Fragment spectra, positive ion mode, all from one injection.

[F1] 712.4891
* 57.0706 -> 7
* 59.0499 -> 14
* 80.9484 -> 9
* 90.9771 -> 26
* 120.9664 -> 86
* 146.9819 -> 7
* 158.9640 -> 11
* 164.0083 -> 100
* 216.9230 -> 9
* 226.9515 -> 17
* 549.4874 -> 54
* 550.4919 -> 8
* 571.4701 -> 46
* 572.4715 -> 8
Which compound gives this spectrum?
Ion C37H72NNaO8P+, likely [M+Na]+ of C37H72NO8P; structure open. Class: Glycerophospholipids. (p = 0.96). RT 71.5 min.
Annotated peaks: 57.0706: C4H9+; 59.0499: C3H7O+; 146.9819: C2H5NaO4P+; 164.0083: C2H8NNaO4P+; 549.4874: C33H66NaO4+ loss of C4H6NO4P; 571.4701: C35H64NaO4+ loss of C2H8NO4P

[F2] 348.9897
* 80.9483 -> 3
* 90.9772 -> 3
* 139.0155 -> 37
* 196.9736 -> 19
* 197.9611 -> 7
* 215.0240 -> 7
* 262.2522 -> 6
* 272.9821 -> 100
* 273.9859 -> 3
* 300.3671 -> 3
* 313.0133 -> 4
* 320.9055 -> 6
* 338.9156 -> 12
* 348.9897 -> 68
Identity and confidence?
Putatively Tris(1-chloro-2-propyl)phosphate (C9H18Cl3O4P, [M+Na]+): CC(CCl)OP(=O)(OC(C)CCl)OC(C)CCl. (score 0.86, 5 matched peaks). RT 78.8 min.
Annotated peaks: 272.9821: C6H13Cl2NaO4P+ loss of C3H5Cl; 348.9897: C9H18Cl3NaO4P+ precursor

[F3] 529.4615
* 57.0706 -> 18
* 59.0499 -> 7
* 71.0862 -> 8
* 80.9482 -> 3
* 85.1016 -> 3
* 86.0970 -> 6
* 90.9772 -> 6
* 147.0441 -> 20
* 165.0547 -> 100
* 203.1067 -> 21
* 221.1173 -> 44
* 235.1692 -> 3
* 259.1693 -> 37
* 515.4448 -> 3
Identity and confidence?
Composition C35H61O3+; not identified further. (p = 0.99). RT 71.1 min.
Annotated peaks: 57.0706: C4H9+; 59.0499: C3H7O+; 71.0862: C5H11+; 147.0441: C9H7O2+; 165.0547: C9H9O3+; 203.1067: C13H15O2+; 221.1173: C13H17O3+; 259.1693: C17H23O2+

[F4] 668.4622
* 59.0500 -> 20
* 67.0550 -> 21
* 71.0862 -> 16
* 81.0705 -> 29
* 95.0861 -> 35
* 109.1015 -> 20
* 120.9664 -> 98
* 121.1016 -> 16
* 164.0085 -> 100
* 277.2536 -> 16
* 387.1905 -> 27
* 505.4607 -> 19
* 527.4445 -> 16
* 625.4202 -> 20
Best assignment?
Composition C35H68NNaO7P+; not identified further. (p = 0.96). RT 66.5 min.
Annotated peaks: 59.0500: C3H7O+; 67.0550: C5H7+; 71.0862: C5H11+; 81.0705: C6H9+; 95.0861: C7H11+; 109.1015: C8H13+; 121.1016: C9H13+; 164.0085: C2H8NNaO4P+; 277.2536: C19H33O+; 505.4607: C31H62NaO3+ loss of C4H6NO4P; 527.4445: C33H60NaO3+ loss of C2H8NO4P

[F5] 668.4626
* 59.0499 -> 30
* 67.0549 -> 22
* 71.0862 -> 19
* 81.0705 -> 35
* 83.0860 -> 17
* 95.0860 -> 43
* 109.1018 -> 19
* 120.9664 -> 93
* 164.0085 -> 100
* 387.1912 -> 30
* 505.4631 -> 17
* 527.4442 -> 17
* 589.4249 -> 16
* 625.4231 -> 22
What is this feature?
Composition C35H68NNaO7P+; not identified further. (p = 0.96). RT 65.1 min.
Annotated peaks: 59.0499: C3H7O+; 67.0549: C5H7+; 71.0862: C5H11+; 81.0705: C6H9+; 83.0860: C6H11+; 95.0860: C7H11+; 109.1018: C8H13+; 164.0085: C2H8NNaO4P+; 387.1912: C17H33NaO6P+; 505.4631: C33H61O3+ loss of C2H7NNaO4P; 527.4442: C33H60NaO3+ loss of C2H8NO4P; 589.4249: C32H62O7P+ loss of C3H6NNa; 625.4231: C33H63NaO7P+ loss of C2H5N

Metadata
Source: Bathymodiolus gladius
Instrument: Q Exactive
Preparation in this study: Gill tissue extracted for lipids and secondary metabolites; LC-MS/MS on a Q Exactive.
Sample: material: gill tissue
Study: Bathymodiolus comp
Repository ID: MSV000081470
